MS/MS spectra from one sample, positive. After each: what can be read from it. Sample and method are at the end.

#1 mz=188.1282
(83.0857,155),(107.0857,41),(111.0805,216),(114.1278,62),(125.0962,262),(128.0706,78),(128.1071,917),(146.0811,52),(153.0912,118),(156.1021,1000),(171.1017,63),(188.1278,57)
Likely formula C9H17NO3 ([M+H]+, ion C9H18NO3+). Confidence 0.87. RT 260 s.
Fragment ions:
188.1278 C9H18NO3+ (precursor)
171.1017 C9H15O3+ (loss of NH3)
156.1021 C8H14NO2+ (loss of CH4O)
153.0912 C9H13O2+ (loss of H2O + NH3)
146.0811 C6H12NO3+ (loss of C3H6)
128.1071 C7H14NO+ (loss of C2H4O2)
128.0706 C6H10NO2+ (loss of C3H8O)
125.0962 C8H13O+ (loss of CH5NO2)
114.1278 C7H16N+ (loss of C2H2O3)
111.0805 C7H11O+ (loss of C2H7NO2)
107.0857 C8H11+ (loss of CH7NO3)
83.0857 C6H11+ (loss of C3H7NO3)

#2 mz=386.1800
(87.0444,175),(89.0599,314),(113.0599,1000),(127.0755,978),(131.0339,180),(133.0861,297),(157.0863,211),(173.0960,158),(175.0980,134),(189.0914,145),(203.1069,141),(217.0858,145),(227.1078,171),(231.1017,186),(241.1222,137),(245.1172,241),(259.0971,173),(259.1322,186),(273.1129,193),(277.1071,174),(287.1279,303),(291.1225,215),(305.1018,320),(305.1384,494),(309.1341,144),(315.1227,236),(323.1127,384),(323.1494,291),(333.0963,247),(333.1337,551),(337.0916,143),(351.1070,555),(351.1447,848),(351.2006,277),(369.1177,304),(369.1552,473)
Likely formula C18H24O8 ([M+NH4]+, ion C18H28NO8+). Confidence 0.96. RT 256 s.
Fragment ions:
369.1552 C18H25O8+ (loss of NH3)
351.1447 C18H23O7+ (loss of H2O + NH3)
333.1337 C18H21O6+ (loss of 2 H2O + NH3)
323.1494 C17H23O6+ (loss of CH5NO2)
323.1127 C16H19O7+ (loss of C2H9NO)
315.1227 C18H19O5+ (loss of H9NO3)
309.1341 C16H21O6+ (loss of C2H7NO2)
305.1384 C17H21O5+ (loss of CH7NO3)
305.1018 C16H17O6+ (loss of C2H11NO2)
291.1225 C16H19O5+ (loss of C2H9NO3)
287.1279 C17H19O4+ (loss of CH9NO4)
277.1071 C15H17O5+ (loss of C3H11NO3)
273.1129 C16H17O4+ (loss of C2H11NO4)
259.1322 C16H19O3+ (loss of C2H9NO5)
259.0971 C15H15O4+ (loss of C3H13NO4)
245.1172 C15H17O3+ (loss of C3H11NO5)
241.1222 C16H17O2+ (loss of C2H11NO6)
203.1069 C13H15O2+ (loss of C5H13NO6)
189.0914 C12H13O2+ (loss of C6H15NO6)
173.0960 C12H13O+
157.0863 C8H13O3+
133.0861 C6H13O3+
131.0339 C5H7O4+
127.0755 C7H11O2+
113.0599 C6H9O2+
89.0599 C4H9O2+
87.0444 C4H7O2+

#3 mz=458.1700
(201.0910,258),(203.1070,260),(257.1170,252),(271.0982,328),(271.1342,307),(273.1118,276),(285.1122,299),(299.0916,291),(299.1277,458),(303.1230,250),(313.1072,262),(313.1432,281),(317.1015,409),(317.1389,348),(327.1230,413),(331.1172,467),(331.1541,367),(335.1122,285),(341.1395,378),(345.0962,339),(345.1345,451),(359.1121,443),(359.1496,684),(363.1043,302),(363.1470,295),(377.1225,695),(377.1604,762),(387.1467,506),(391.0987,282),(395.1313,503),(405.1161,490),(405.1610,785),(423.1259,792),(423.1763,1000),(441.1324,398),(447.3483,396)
Unknown. RT 255 s.

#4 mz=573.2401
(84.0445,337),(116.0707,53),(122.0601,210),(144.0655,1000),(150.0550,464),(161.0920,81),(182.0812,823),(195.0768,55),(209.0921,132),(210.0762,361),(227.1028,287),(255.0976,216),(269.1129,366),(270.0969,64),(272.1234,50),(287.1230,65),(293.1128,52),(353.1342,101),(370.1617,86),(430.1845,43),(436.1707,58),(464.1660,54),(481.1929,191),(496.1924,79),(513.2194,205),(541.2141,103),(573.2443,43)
Ion formula C24H37N4O12+; adduct and structure open. Class: Carboxylic acids and derivatives. Confidence 0.91. RT 243 s.
Fragment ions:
573.2443 C24H37N4O12+ (precursor)
541.2141 C23H33N4O11+ (loss of CH4O)
513.2194 C22H33N4O10+ (loss of C2H4O2)
496.1924 C22H30N3O10+ (loss of C2H7NO2)
481.1929 C21H29N4O9+ (loss of C3H8O3)
464.1660 C21H26N3O9+ (loss of C3H11NO3)
436.1707 C20H26N3O8+ (loss of C4H11NO4)
370.1617 C16H24N3O7+
353.1342 C16H21N2O7+
293.1128 C14H17N2O5+
287.1230 C12H19N2O6+
272.1234 C11H18N3O5+
270.0969 C12H16NO6+
269.1129 C12H17N2O5+
255.0976 C11H15N2O5+
227.1028 C10H15N2O4+
210.0762 C10H12NO4+
209.0921 C10H13N2O3+
195.0768 C9H11N2O3+
182.0812 C9H12NO3+
161.0920 C6H13N2O3+
150.0550 C8H8NO2+
144.0655 C6H10NO3+
122.0601 C7H8NO+
116.0707 C5H10NO2+
84.0445 C4H6NO+

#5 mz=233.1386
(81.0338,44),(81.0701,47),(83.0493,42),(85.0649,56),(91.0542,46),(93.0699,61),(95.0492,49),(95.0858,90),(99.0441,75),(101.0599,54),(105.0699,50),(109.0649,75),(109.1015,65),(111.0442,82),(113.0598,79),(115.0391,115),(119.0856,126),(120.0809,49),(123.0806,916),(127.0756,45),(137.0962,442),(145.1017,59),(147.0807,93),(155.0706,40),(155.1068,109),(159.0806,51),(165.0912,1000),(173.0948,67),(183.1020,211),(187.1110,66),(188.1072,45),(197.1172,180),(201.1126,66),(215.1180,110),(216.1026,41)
Likely formula C11H20O5 ([M+H]+, ion C11H21O5+). Confidence 0.94. RT 252 s.
Fragment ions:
201.1126 C10H17O4+ (loss of CH4O)
197.1172 C11H17O3+ (loss of 2 H2O)
183.1020 C10H15O3+ (loss of CH6O2)
165.0912 C10H13O2+ (loss of CH8O3)
155.1068 C9H15O2+ (loss of C2H6O3)
155.0706 C8H11O3+ (loss of C3H10O2)
147.0807 C10H11O+ (loss of CH10O4)
137.0962 C9H13O+ (loss of C2H8O4)
127.0756 C7H11O2+ (loss of C4H10O3)
123.0806 C8H11O+ (loss of C3H10O4)
119.0856 C9H11+ (loss of C2H10O5)
115.0391 C5H7O3+ (loss of C6H14O2)
113.0598 C6H9O2+ (loss of C5H12O3)
111.0442 C6H7O2+ (loss of C5H14O3)
109.1015 C8H13+ (loss of C3H8O5)
109.0649 C7H9O+ (loss of C4H12O4)
105.0699 C8H9+ (loss of C3H12O5)
101.0599 C5H9O2+ (loss of C6H12O3)
99.0441 C5H7O2+ (loss of C6H14O3)
95.0858 C7H11+ (loss of C4H10O5)
95.0492 C6H7O+ (loss of C5H14O4)
93.0699 C7H9+ (loss of C4H12O5)
91.0542 C7H7+ (loss of C4H14O5)
85.0649 C5H9O+ (loss of C6H12O4)
83.0493 C5H7O+ (loss of C6H14O4)
81.0701 C6H9+ (loss of C5H12O5)
81.0338 C5H5O+ (loss of C6H16O4)

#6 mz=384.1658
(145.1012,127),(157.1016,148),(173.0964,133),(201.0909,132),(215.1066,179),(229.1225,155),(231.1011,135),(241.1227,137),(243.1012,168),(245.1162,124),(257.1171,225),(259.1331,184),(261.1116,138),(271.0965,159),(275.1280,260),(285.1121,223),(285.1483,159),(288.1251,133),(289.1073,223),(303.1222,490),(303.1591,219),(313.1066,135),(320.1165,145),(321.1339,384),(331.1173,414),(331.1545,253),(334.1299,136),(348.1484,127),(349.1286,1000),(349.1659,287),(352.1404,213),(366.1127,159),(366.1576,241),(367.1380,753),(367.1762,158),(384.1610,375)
Ion formula C18H26NO8+; adduct and structure open. Confidence 1.00. RT 260 s.
Fragment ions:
384.1610 C18H26NO8+ (precursor)
367.1380 C18H23O8+ (loss of NH3)
352.1404 C17H22NO7+ (loss of CH4O)
349.1286 C18H21O7+ (loss of H2O + NH3)
334.1299 C17H20NO6+ (loss of CH6O2)
331.1173 C18H19O6+ (loss of 2 H2O + NH3)
321.1339 C17H21O6+ (loss of CH5NO2)
313.1066 C18H17O5+ (loss of H9NO3)
303.1222 C17H19O5+ (loss of CH7NO3)
289.1073 C16H17O5+ (loss of C2H9NO3)
285.1121 C17H17O4+ (loss of CH9NO4)
275.1280 C16H19O4+ (loss of C2H7NO4)
271.0965 C16H15O4+ (loss of C2H11NO4)
261.1116 C15H17O4+ (loss of C3H9NO4)
259.1331 C16H19O3+ (loss of C2H7NO5)
257.1171 C16H17O3+ (loss of C2H9NO5)
243.1012 C15H15O3+ (loss of C3H11NO5)
241.1227 C16H17O2+ (loss of C2H9NO6)
231.1011 C14H15O3+ (loss of C4H11NO5)
229.1225 C15H17O2+ (loss of C3H9NO6)
215.1066 C14H15O2+ (loss of C4H11NO6)
201.0909 C13H13O2+ (loss of C5H13NO6)
173.0964 C12H13O+
157.1016 C12H13+
145.1012 C11H13+

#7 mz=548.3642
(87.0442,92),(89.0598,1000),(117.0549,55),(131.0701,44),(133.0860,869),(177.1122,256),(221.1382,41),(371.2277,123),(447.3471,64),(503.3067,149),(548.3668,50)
Likely formula C24H50O12 ([M+NH4]+, ion C24H54NO12+). Class: Organooxygen compounds. Confidence 0.92. RT 257 s.
Fragment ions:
548.3668 C24H54NO12+ (precursor)
503.3067 C22H47O12+ (loss of C2H7N)
371.2277 C16H35O9+ (loss of C8H19NO3)
221.1382 C10H21O5+
177.1122 C8H17O4+
133.0860 C6H13O3+
131.0701 C6H11O3+
117.0549 C5H9O3+
89.0598 C4H9O2+
87.0442 C4H7O2+
Possible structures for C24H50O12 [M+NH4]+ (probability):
CCOCCOCCOCCOCCOCCOCCOCCOCCOCCOCCOCCO (in silico) 0.13
not listed 0.87

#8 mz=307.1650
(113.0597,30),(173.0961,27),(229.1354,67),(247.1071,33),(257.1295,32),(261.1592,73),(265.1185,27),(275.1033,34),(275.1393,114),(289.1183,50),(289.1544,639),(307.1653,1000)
Likely formula C16H22N2O4 ([M+H]+, ion C16H23N2O4+). Confidence 0.75. RT 250 s.
Fragment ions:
307.1653 C16H23N2O4+ (precursor)
289.1544 C16H21N2O3+ (loss of H2O)
275.1393 C15H19N2O3+ (loss of CH4O)
265.1185 C13H17N2O4+ (loss of C3H6)
261.1592 C15H21N2O2+ (loss of CH2O2)
257.1295 C15H17N2O2+ (loss of CH6O2)
247.1071 C13H15N2O3+ (loss of C3H8O)
173.0961 C12H13O+ (loss of C4H10N2O3)
113.0597 C6H9O2+ (loss of C10H14N2O2)

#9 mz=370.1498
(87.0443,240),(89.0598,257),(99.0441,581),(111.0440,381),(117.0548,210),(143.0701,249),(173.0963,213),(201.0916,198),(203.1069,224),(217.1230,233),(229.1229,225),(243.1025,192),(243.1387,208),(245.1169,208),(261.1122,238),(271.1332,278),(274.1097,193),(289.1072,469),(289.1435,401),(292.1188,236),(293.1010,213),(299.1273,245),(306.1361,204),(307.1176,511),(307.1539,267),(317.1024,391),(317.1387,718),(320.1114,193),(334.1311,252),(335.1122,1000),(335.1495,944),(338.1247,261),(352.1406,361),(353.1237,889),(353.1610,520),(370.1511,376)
Ion formula C17H24NO8+; adduct and structure open. Confidence 0.99. RT 251 s.
Fragment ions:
370.1511 C17H24NO8+ (precursor)
353.1237 C17H21O8+ (loss of NH3)
338.1247 C16H20NO7+ (loss of CH4O)
335.1122 C17H19O7+ (loss of H2O + NH3)
317.1024 C17H17O6+ (loss of 2 H2O + NH3)
307.1176 C16H19O6+ (loss of CH5NO2)
293.1010 C15H17O6+ (loss of C2H7NO2)
292.1188 C15H18NO5+ (loss of C2H6O3)
289.1072 C16H17O5+ (loss of CH7NO3)
261.1122 C15H17O4+ (loss of C2H7NO4)
245.1169 C15H17O3+ (loss of C2H7NO5)
243.1387 C16H19O2+ (loss of CH5NO6)
243.1025 C15H15O3+ (loss of C2H9NO5)
229.1229 C15H17O2+ (loss of C2H7NO6)
217.1230 C14H17O2+ (loss of C3H7NO6)
203.1069 C13H15O2+ (loss of C4H9NO6)
201.0916 C13H13O2+ (loss of C4H11NO6)
173.0963 C12H13O+ (loss of C5H11NO7)
143.0701 C7H11O3+
117.0548 C5H9O3+
111.0440 C6H7O2+
99.0441 C5H7O2+
89.0598 C4H9O2+
87.0443 C4H7O2+

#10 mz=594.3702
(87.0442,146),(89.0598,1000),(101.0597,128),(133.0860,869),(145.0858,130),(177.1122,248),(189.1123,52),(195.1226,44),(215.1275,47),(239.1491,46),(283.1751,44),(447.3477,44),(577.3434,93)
Likely formula C25H52O14 ([M+NH4]+, ion C25H56NO14+). Class: Glycerolipids. Confidence 0.97. RT 252 s.
Fragment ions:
577.3434 C25H53O14+ (loss of NH3)
283.1751 C12H27O7+
239.1491 C10H23O6+
215.1275 C11H19O4+
195.1226 C8H19O5+
189.1123 C9H17O4+
177.1122 C8H17O4+
145.0858 C7H13O3+
133.0860 C6H13O3+
101.0597 C5H9O2+
89.0598 C4H9O2+
87.0442 C4H7O2+
Possible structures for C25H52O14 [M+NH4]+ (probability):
OCCOCCOCCOCCOCCOCCOCC(O)COCCOCCOCCOCCOCCO (in silico) 0.07
OCCOCCOCCOCCOCCOCCOCCOCCOCCOCCOCCOCC(O)CO (in silico) 0.05
COC(O)COCCOCCOCCOCCOCCOCCOCCOCCOCCOCCOCCO 0.04
OCCOCCOCCOCCOCCOCCOCCOCC(O)COCCOCCOCCOCCO (in silico) 0.03
not listed 0.81

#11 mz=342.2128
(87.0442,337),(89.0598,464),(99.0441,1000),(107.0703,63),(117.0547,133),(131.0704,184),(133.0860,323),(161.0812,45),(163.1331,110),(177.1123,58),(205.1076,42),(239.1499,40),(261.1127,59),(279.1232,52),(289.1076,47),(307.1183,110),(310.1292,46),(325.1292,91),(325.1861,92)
Likely formula C14H28O8 ([M+NH4]+, ion C14H32NO8+). Confidence 0.96. RT 251 s.
Fragment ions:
325.1861 C14H29O8+ (loss of NH3)
239.1499 C10H23O6+ (loss of C4H9NO2)
177.1123 C8H17O4+ (loss of C6H15NO4)
163.1331 C8H19O3+ (loss of C6H13NO5)
161.0812 C7H13O4+ (loss of C7H19NO4)
133.0860 C6H13O3+
131.0704 C6H11O3+
117.0547 C5H9O3+
107.0703 C4H11O3+
99.0441 C5H7O2+
89.0598 C4H9O2+
87.0442 C4H7O2+
Possible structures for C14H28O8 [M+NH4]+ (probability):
COC(=O)CCOCCOCCOCCOCCOCCO 0.23
not listed 0.77

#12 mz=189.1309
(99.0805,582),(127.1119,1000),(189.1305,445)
Likely formula C10H21OS ([M]+, ion C10H21OS+). Confidence 0.81. RT 251 s.
Fragment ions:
189.1305 C10H21OS+ (precursor)
127.1119 C8H15O+ (loss of C2H6S)
99.0805 C6H11O+ (loss of C4H10S)
Possible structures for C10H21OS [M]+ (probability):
CCCCCC(=O)CC[S+](C)C (in silico) 0.15
not listed 0.85

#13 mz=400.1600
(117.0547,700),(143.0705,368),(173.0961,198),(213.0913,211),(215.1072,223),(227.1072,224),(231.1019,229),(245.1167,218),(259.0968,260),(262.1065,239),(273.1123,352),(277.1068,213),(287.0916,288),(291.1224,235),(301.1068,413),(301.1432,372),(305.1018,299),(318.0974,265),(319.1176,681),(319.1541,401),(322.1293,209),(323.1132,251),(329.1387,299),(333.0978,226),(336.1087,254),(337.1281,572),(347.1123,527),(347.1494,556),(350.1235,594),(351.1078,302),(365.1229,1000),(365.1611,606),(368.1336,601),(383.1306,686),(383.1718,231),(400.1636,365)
Ion formula C18H26NO9+; adduct and structure open. Confidence 1.00. RT 259 s.
Fragment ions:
400.1636 C18H26NO9+ (precursor)
368.1336 C17H22NO8+ (loss of CH4O)
365.1229 C18H21O8+ (loss of H2O + NH3)
351.1078 C17H19O8+ (loss of CH7NO)
350.1235 C17H20NO7+ (loss of CH6O2)
347.1123 C18H19O7+ (loss of 2 H2O + NH3)
337.1281 C17H21O7+ (loss of CH5NO2)
336.1087 C16H18NO7+ (loss of C2H8O2)
333.0978 C17H17O7+ (loss of CH9NO2)
323.1132 C16H19O7+ (loss of C2H7NO2)
322.1293 C16H20NO6+ (loss of C2H6O3)
319.1176 C17H19O6+ (loss of CH7NO3)
318.0974 C16H16NO6+ (loss of C2H10O3)
305.1018 C16H17O6+ (loss of C2H9NO3)
301.1068 C17H17O5+ (loss of CH9NO4)
291.1224 C16H19O5+ (loss of C2H7NO4)
287.0916 C16H15O5+ (loss of C2H11NO4)
277.1068 C15H17O5+ (loss of C3H9NO4)
273.1123 C16H17O4+ (loss of C2H9NO5)
262.1065 C14H16NO4+ (loss of C4H10O5)
259.0968 C15H15O4+ (loss of C3H11NO5)
245.1167 C15H17O3+ (loss of C3H9NO6)
231.1019 C14H15O3+ (loss of C4H11NO6)
227.1072 C15H15O2+ (loss of C3H11NO7)
215.1072 C14H15O2+ (loss of C4H11NO7)
213.0913 C14H13O2+ (loss of C4H13NO7)
173.0961 C12H13O+
143.0705 C7H11O3+
117.0547 C5H9O3+

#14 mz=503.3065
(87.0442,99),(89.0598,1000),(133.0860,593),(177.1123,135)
Level 2: undecaethylene glycol | C22H46O12 | [M+H]+ | OCCOCCOCCOCCOCCOCCOCCOCCOCCOCCOCCO. Class: Organic oxygen compounds > Organooxygen compounds. RT 256 s.
Fragment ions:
177.1123 C8H17O4+
133.0860 C6H13O3+
89.0598 C4H9O2+
87.0442 C4H7O2+

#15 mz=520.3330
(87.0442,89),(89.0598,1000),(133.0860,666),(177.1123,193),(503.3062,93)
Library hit: undecaethylene glycol; C22H46O12; [M+NH4]+; O(CCOCCOCCOCCOCCO)CCOCCOCCOCCOCCOCCO. Belongs to Organooxygen compounds. RT 256 s.
Fragment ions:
503.3062 C22H47O12+ (loss of NH3)
177.1123 C8H17O4+
133.0860 C6H13O3+
89.0598 C4H9O2+
87.0442 C4H7O2+

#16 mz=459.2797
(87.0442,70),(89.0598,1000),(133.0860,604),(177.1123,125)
[M+H]+ of C20H42O11: decaethylene glycol, OCCOCCOCCOCCOCCOCCOCCOCCOCCOCCO. Class: Organooxygen compounds. Confidence 0.92. RT 245 s.
Fragment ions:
177.1123 C8H17O4+
133.0860 C6H13O3+
89.0598 C4H9O2+
87.0442 C4H7O2+
Possible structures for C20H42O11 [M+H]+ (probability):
decaethylene glycol, OCCOCCOCCOCCOCCOCCOCCOCCOCCOCCO 0.92
not listed 0.08

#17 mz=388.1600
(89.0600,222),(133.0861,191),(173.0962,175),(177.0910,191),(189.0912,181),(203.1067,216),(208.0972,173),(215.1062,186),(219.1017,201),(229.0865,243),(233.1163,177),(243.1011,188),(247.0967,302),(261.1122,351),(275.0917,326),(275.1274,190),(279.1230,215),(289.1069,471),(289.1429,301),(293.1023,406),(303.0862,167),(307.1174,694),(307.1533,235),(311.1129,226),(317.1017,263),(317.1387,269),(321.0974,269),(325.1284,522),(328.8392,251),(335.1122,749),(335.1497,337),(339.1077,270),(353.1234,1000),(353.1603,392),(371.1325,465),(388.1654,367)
Likely formula C17H22O9 ([M+NH4]+, ion C17H26NO9+). Class: Prenol lipids. Confidence 0.96. RT 247 s.
Fragment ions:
371.1325 C17H23O9+ (loss of NH3)
353.1234 C17H21O8+ (loss of H2O + NH3)
339.1077 C16H19O8+ (loss of CH7NO)
335.1122 C17H19O7+ (loss of 2 H2O + NH3)
325.1284 C16H21O7+ (loss of CH5NO2)
321.0974 C16H17O7+ (loss of CH9NO2)
317.1017 C17H17O6+ (loss of H9NO3)
311.1129 C15H19O7+ (loss of C2H7NO2)
307.1174 C16H19O6+ (loss of CH7NO3)
303.0862 C16H15O6+ (loss of CH11NO3)
293.1023 C15H17O6+ (loss of C2H9NO3)
289.1069 C16H17O5+ (loss of CH9NO4)
279.1230 C15H19O5+ (loss of C2H7NO4)
275.1274 C16H19O4+ (loss of CH7NO5)
275.0917 C15H15O5+ (loss of C2H11NO4)
261.1122 C15H17O4+ (loss of C2H9NO5)
247.0967 C14H15O4+ (loss of C3H11NO5)
243.1011 C15H15O3+ (loss of C2H11NO6)
233.1163 C14H17O3+ (loss of C3H9NO6)
229.0865 C14H13O3+ (loss of C3H13NO6)
219.1017 C13H15O3+ (loss of C4H11NO6)
215.1062 C14H15O2+ (loss of C3H11NO7)
208.0972 C11H14NO3+ (loss of C6H12O6)
203.1067 C13H15O2+ (loss of C4H11NO7)
189.0912 C12H13O2+ (loss of C5H13NO7)
177.0910 C11H13O2+
173.0962 C12H13O+
133.0861 C6H13O3+
89.0600 C4H9O2+

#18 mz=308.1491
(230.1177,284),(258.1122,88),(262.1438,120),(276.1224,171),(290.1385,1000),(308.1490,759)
Likely formula C16H21NO5 ([M+H]+, ion C16H22NO5+). Confidence 0.98. RT 259 s.
Fragment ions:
308.1490 C16H22NO5+ (precursor)
290.1385 C16H20NO4+ (loss of H2O)
276.1224 C15H18NO4+ (loss of CH4O)
262.1438 C15H20NO3+ (loss of CH2O2)
258.1122 C15H16NO3+ (loss of CH6O2)
230.1177 C14H16NO2+ (loss of C2H6O3)

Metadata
Source given for the study: environmental samples
Acquired on: Q Exactive
Sample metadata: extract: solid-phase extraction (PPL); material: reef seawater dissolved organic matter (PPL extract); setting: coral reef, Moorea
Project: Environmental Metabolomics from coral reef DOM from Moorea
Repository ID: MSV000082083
